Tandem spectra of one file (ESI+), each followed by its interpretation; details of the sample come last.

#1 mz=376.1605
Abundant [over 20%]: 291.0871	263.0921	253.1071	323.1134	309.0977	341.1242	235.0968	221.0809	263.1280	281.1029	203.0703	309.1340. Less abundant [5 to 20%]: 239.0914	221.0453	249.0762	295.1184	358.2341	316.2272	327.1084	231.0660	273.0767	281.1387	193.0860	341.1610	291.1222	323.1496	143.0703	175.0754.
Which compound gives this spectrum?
Ion C16H26NO9+, likely [M+NH4]+ of C16H22O9; structure open. (p = 0.98). Retention 5.7 min.
Peak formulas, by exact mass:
  143.0703 = C7H11O3+
  175.0754 = C11H11O2+
  193.0860 = C11H13O3+
  203.0703 = C12H11O3+
  231.0660 = C13H11O4+
  235.0968 = C13H15O4+
  239.0914 = C12H15O5+
  249.0762 = C13H13O5+
  253.1071 = C13H17O5+
  263.0921 = C14H15O5+
  263.1280 = C15H19O4+
  273.0767 = C15H13O5+
  281.1029 = C14H17O6+ (loss of C2H9NO3)
  281.1387 = C15H21O5+ (loss of CH5NO4)
  291.0871 = C15H15O6+ (loss of CH11NO3)
  295.1184 = C15H19O6+ (loss of CH7NO3)
  309.0977 = C15H17O7+ (loss of CH9NO2)
  323.1134 = C16H19O7+ (loss of 2 H2O + NH3)
  327.1084 = C15H19O8+ (loss of CH7NO)
  341.1242 = C16H21O8+ (loss of H2O + NH3)

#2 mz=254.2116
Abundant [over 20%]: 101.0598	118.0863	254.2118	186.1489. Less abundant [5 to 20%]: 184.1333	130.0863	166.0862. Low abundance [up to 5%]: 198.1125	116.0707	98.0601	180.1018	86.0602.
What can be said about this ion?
Composition C15H28NO2+; not identified further. (p = 1.00). Retention 5.7 min.
Peak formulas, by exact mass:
  101.0598 = C5H9O2+
  116.0707 = C5H10NO2+
  118.0863 = C5H12NO2+
  130.0863 = C6H12NO2+
  184.1333 = C10H18NO2+ (loss of C5H10)
  186.1489 = C10H20NO2+ (loss of C5H8)
  254.2118 = C15H28NO2+ precursor

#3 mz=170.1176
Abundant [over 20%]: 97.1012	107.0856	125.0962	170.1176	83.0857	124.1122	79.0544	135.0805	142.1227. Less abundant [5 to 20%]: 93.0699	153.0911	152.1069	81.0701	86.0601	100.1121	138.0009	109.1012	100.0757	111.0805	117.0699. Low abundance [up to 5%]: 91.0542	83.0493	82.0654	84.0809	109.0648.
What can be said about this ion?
Composition C9H16NO2+; not identified further. Possibly formed in the source. (p = 1.00). Retention 5.7 min.
Peak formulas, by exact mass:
  79.0544 = C6H7+ (loss of C3H9NO2)
  81.0701 = C6H9+ (loss of C3H7NO2)
  83.0857 = C6H11+ (loss of C3H5NO2)
  86.0601 = C4H8NO+ (loss of C5H8O)
  93.0699 = C7H9+ (loss of C2H7NO2)
  97.1012 = C7H13+ (loss of C2H3NO2)
  100.0757 = C5H10NO+ (loss of C4H6O)
  100.1121 = C6H14N+ (loss of C3H2O2)
  107.0856 = C8H11+ (loss of CH5NO2)
  109.1012 = C8H13+ (loss of CH3NO2)
  111.0805 = C7H11O+ (loss of C2H5NO)
  117.0699 = C9H9+ (loss of 2 H2O + NH3)
  124.1122 = C8H14N+ (loss of CH2O2)
  125.0962 = C8H13O+ (loss of CH3NO)
  135.0805 = C9H11O+ (loss of H2O + NH3)
  142.1227 = C8H16NO+ (loss of CO)
  152.1069 = C9H14NO+ (loss of H2O)
  153.0911 = C9H13O2+ (loss of NH3)
  170.1176 = C9H16NO2+ precursor

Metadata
Instrument: Q Exactive
Study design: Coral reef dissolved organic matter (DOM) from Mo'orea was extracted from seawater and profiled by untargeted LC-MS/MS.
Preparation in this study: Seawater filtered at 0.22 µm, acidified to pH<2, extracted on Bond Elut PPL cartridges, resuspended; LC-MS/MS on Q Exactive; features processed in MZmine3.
Method: Q Exactive LC-MS/MS, PPL extract
Run type: standard
Title: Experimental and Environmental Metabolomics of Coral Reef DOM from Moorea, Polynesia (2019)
